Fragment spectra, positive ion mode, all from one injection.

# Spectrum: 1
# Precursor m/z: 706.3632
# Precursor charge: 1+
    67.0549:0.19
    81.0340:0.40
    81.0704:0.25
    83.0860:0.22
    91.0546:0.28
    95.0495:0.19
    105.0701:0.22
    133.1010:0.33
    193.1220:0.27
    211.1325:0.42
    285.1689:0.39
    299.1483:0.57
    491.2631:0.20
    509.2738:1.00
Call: Fragment formulas: 509.2738 C27H41O9+, 299.1483 C15H23O6+. Likely formula C33H52O15 ([M+NH4]+, ion C33H56NO15+). Estimated probability 0.98. CE 27.5.

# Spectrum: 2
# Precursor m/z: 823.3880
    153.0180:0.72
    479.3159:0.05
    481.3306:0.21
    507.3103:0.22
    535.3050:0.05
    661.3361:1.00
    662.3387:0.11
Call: No annotation. CE 27.5.

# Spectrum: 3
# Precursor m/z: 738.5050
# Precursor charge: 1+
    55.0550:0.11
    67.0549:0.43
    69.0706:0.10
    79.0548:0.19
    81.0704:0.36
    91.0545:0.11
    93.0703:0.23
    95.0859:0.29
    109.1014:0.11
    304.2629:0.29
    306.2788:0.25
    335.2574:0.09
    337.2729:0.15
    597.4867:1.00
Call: Assigned ions: 304.2629 C20H34NO+, 95.0859 C7H11+, 81.0704 C6H9+, 67.0549 C5H7+. [M+H]+ of PE 36:5, C41H72NO8P (rule-based lipid annotation). Sum composition; the individual chains are not resolved. CE 27.5.

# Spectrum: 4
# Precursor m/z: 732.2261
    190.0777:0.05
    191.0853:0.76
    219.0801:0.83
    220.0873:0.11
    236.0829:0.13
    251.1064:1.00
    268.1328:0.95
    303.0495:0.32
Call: No annotation. CE 27.5.

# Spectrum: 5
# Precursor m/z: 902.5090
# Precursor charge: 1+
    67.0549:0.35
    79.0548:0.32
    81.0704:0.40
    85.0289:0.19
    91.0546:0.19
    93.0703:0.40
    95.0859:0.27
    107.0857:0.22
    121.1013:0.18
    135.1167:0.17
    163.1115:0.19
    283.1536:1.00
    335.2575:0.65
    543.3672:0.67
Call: Fragments: 543.3672 C33H51O6+, 283.1536 C15H23O5+. Likely formula C45H72O17 ([M+NH4]+, ion C45H76NO17+). Estimated probability 0.94. CE 27.5.

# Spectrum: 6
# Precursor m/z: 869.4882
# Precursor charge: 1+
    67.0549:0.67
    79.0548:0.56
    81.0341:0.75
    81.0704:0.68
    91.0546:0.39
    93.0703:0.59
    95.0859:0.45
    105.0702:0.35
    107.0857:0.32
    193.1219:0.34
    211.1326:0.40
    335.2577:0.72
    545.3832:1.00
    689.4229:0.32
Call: Peaks explained: 545.3832 C33H53O6+, 81.0341 C5H5O+. Ion formula C45H73O16+; adduct and structure open. Estimated probability 0.95. CE 27.5.

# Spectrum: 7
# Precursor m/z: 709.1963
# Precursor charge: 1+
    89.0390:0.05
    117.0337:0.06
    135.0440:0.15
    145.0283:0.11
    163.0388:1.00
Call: Assigned ions: 163.0388 C9H7O3+, 145.0283 C9H5O2+, 135.0440 C8H7O2+, 117.0337 C8H5O+, 89.0390 C7H5+. Ion formula C32H37O18+; adduct and structure open. Estimated probability 1.00. CE 27.5.

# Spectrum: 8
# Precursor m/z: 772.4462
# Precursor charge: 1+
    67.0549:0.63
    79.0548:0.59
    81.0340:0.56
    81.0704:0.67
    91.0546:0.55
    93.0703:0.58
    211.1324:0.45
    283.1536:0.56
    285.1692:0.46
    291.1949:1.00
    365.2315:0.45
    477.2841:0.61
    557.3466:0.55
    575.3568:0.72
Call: Fragment formulas: 575.3568 C33H51O8+, 477.2841 C27H41O7+, 291.1949 C18H27O3+, 81.0704 C6H9+, 79.0548 C6H7+, 67.0549 C5H7+. Likely formula C39H62O14 ([M+NH4]+, ion C39H66NO14+). Estimated probability 0.94. CE 27.5.

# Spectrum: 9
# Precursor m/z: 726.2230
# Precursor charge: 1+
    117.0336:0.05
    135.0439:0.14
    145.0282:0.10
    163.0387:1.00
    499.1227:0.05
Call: Fragment formulas: 163.0387 C9H7O3+, 135.0439 C8H7O2+. Likely formula C32H36O18 ([M+NH4]+, ion C32H40NO18+). Class: Organooxygen compounds. Estimated probability 0.91. CE 27.5.

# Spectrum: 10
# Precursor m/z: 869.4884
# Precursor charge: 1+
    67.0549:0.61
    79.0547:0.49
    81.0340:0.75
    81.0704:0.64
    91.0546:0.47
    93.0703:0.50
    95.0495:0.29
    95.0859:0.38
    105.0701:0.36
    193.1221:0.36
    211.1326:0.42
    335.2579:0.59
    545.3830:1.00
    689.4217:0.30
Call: Main product ions: 545.3830 C33H53O6+, 81.0704 C6H9+, 81.0340 C5H5O+, 67.0549 C5H7+. Ion formula C45H73O16+; adduct and structure open. Estimated probability 0.95. CE 27.5.

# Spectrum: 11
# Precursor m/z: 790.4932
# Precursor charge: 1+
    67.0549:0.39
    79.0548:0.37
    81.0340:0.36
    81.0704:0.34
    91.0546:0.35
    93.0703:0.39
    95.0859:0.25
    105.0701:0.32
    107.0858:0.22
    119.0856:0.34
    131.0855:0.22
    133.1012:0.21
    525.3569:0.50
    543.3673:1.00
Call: Peaks explained: 93.0703 C7H9+, 91.0546 C7H7+, 81.0704 C6H9+, 81.0340 C5H5O+, 79.0548 C6H7+, 67.0549 C5H7+. Formula C40H68O14 ([M+NH4]+), rings plus double bonds: 7. No structure assigned. CE 27.5.

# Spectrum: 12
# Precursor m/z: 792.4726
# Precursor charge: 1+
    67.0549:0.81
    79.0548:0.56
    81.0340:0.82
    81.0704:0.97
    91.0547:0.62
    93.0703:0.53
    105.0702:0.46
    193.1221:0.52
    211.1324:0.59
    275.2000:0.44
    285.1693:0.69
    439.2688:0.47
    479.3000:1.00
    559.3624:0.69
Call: Fragments: 479.3000 C27H43O7+, 285.1693 C15H25O5+, 91.0547 C7H7+, 81.0704 C6H9+, 81.0340 C5H5O+, 67.0549 C5H7+. Likely formula C39H66O15 ([M+NH4]+, ion C39H70NO15+). Estimated probability 0.94. CE 27.5.

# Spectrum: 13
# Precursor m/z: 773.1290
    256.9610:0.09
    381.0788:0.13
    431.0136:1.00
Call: Not annotated. CE 27.5.

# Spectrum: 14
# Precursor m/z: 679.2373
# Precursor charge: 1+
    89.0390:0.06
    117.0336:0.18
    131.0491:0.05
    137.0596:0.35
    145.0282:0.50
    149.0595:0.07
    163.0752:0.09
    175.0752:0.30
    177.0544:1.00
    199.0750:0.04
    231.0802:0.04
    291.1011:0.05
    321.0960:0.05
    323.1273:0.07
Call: Main product ions: 177.0544 C10H9O3+, 175.0752 C11H11O2+, 145.0282 C9H5O2+, 137.0596 C8H9O2+. Ion formula C36H39O13+; adduct and structure open. Estimated probability 0.98. CE 27.5.

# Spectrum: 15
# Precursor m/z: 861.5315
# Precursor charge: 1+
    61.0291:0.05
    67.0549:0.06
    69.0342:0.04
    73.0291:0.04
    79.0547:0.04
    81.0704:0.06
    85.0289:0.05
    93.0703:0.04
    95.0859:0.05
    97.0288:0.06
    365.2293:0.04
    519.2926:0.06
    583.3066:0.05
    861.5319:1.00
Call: Main product ions: 519.2926 C27H44NaO8+, 97.0288 C5H5O2+, 81.0704 C6H9+, 67.0549 C5H7+. Likely formula C46H78O13 ([M+Na]+, ion C46H78NaO13+). Estimated probability 0.93. CE 27.5.

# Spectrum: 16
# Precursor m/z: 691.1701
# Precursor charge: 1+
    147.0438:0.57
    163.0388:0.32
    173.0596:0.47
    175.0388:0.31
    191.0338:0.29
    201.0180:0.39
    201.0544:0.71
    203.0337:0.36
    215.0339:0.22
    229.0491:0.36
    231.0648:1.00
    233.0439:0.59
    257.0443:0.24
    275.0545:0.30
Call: Assigned ions: 233.0439 C12H9O5+, 231.0648 C13H11O4+, 229.0491 C13H9O4+, 201.0544 C12H9O3+, 173.0596 C11H9O2+, 147.0438 C9H7O2+. Best formula C28H34O20 as [M+H]+; not identified further. CE 27.5.

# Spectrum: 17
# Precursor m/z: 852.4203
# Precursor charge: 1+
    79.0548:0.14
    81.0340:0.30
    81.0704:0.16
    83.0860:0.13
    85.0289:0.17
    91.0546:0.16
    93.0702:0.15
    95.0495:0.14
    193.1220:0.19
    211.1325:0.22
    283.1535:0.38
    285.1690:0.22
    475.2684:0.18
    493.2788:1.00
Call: Peaks explained: 493.2788 C27H41O8+, 285.1690 C15H25O5+, 283.1535 C15H23O5+, 211.1325 C12H19O3+, 193.1220 C12H17O2+, 81.0340 C5H5O+. Likely formula C39H62O19 ([M+NH4]+, ion C39H66NO19+). Estimated probability 0.94. CE 27.5.

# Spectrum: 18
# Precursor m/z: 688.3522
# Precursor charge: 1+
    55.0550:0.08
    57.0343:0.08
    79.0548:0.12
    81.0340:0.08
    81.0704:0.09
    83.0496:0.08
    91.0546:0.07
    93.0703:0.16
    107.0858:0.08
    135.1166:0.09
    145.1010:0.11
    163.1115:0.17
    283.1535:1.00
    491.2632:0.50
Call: Assigned ions: 491.2632 C27H39O8+, 283.1535 C15H23O5+, 163.1115 C11H15O+. Likely formula C33H50O14 ([M+NH4]+, ion C33H54NO14+). Estimated probability 0.94. CE 27.5.

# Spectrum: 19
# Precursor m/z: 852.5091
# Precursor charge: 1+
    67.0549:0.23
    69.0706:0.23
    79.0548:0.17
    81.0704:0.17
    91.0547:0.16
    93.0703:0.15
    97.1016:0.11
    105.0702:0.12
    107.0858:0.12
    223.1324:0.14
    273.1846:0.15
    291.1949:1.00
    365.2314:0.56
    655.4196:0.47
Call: Likely formula C45H70O14 ([M+NH4]+, ion C45H74NO14+). Estimated probability 0.92. CE 27.5.

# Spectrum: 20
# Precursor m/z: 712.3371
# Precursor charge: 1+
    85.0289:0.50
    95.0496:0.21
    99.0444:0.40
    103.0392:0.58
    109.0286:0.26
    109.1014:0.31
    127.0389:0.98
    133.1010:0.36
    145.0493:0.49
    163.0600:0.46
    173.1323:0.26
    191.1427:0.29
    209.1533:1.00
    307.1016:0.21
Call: Assigned ions: 209.1533 C13H21O2+, 163.0600 C6H11O5+, 145.0493 C6H9O4+, 127.0389 C6H7O3+, 103.0392 C4H7O3+, 85.0289 C4H5O2+. Likely formula C31H50O17 ([M+NH4]+, ion C31H54NO17+). Class: Saccharolipids. Estimated probability 0.98. CE 27.5.

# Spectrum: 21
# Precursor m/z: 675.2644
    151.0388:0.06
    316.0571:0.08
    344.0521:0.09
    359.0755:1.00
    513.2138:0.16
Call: Unknown. CE 27.5.

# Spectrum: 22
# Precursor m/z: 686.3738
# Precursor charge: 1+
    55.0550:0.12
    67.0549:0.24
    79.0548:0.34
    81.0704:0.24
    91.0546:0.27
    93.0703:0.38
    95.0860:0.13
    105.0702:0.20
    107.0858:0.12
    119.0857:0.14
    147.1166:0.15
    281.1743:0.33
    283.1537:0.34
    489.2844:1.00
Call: Main product ions: 489.2844 C28H41O7+, 93.0703 C7H9+. Likely formula C34H52O13 ([M+NH4]+, ion C34H56NO13+). Estimated probability 0.91. CE 27.5.

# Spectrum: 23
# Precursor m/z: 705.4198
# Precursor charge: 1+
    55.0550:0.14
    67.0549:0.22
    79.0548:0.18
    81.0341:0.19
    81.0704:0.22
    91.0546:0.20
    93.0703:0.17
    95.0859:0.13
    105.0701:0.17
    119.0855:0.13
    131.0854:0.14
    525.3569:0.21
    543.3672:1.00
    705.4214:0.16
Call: Fragment formulas: 543.3672 C33H51O6+, 67.0549 C5H7+. Ion formula C39H61O11+; adduct and structure open. Estimated probability 0.96. CE 27.5.

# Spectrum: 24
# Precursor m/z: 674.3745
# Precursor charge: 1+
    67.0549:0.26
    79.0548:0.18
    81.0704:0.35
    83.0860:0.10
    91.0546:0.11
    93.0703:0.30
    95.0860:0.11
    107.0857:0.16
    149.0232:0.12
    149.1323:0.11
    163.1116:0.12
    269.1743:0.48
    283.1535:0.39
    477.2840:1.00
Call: Fragments: 477.2840 C27H41O7+, 283.1535 C15H23O5+, 269.1743 C15H25O4+. Likely formula C33H52O13 ([M+NH4]+, ion C33H56NO13+). Estimated probability 0.96. CE 27.5.

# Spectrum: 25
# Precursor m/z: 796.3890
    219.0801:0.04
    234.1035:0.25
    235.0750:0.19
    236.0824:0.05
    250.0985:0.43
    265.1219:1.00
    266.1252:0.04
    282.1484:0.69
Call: Unassigned. CE 27.5.

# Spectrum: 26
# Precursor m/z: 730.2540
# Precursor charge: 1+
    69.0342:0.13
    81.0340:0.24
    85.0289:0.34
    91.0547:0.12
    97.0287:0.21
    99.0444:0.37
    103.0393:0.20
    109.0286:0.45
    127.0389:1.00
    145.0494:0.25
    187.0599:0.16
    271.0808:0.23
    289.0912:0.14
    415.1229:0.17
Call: Likely formula C32H40O18 ([M+NH4]+, ion C32H44NO18+). Estimated probability 0.82. CE 27.5.

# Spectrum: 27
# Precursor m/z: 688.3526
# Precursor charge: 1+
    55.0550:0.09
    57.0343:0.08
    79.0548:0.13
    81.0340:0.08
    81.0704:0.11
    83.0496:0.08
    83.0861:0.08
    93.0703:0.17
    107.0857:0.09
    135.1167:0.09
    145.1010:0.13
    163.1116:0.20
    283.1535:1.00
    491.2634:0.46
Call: Fragment formulas: 491.2634 C27H39O8+, 283.1535 C15H23O5+, 163.1116 C11H15O+, 93.0703 C7H9+. Likely formula C33H50O14 ([M+NH4]+, ion C33H54NO14+). Estimated probability 0.94. CE 27.5.

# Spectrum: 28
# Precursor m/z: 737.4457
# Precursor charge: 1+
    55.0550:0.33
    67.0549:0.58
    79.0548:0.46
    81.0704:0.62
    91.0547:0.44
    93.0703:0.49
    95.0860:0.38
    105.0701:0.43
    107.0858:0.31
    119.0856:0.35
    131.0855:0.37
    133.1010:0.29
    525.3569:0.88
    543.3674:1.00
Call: Peaks explained: 543.3674 C33H51O6+, 525.3569 C33H49O5+. Ion formula C40H65O12+; adduct and structure open. Estimated probability 0.95. CE 27.5.

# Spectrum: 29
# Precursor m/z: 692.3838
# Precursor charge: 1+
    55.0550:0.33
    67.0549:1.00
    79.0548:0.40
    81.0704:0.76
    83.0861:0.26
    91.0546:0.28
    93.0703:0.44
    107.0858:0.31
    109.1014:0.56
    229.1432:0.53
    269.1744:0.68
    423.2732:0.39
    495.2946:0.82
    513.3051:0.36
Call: Assigned ions: 495.2946 C27H43O8+, 269.1744 C15H25O4+, 81.0704 C6H9+, 67.0549 C5H7+. Likely formula C33H54O14 ([M+NH4]+, ion C33H58NO14+). Estimated probability 0.95. CE 27.5.

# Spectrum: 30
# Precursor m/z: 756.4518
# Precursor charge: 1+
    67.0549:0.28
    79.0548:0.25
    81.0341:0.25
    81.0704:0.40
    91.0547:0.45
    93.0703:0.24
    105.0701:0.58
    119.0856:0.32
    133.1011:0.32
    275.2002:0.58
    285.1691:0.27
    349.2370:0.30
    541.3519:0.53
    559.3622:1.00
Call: Assigned ions: 559.3622 C33H51O7+, 275.2002 C18H27O2+, 119.0856 C9H11+, 105.0701 C8H9+, 91.0547 C7H7+, 81.0704 C6H9+. Likely formula C39H62O13 ([M+NH4]+, ion C39H66NO13+). Estimated probability 0.92. CE 27.5.

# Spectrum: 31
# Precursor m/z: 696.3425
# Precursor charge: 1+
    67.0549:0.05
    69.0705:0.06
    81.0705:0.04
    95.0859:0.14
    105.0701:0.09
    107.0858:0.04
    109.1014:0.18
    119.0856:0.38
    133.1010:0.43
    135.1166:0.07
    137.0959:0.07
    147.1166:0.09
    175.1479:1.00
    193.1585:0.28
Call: Fragments: 193.1585 C13H21O+, 175.1479 C13H19+, 133.1010 C10H13+, 119.0856 C9H11+. Likely formula C31H50O16 ([M+NH4]+, ion C31H54NO16+). Estimated probability 0.98. CE 27.5.

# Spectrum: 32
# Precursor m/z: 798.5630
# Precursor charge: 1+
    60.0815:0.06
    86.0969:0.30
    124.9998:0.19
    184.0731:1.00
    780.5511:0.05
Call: Fragments: 184.0731 C5H15NO4P+, 86.0969 C5H12N+. Lipid PC 36:4;O (C44H80NO9P, [M+H]+); chains and positions are not fixed. Estimated probability 0.95. CE 27.5.

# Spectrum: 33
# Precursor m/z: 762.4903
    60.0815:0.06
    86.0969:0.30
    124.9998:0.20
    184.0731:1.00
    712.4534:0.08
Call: No annotation. CE 27.5.

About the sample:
Species named by the depositors: Houttuynia cordata
MS platform: Q Exactive
Project: Reference metabolome of Houttuynia cordata, several tissues, redundant spectra removed
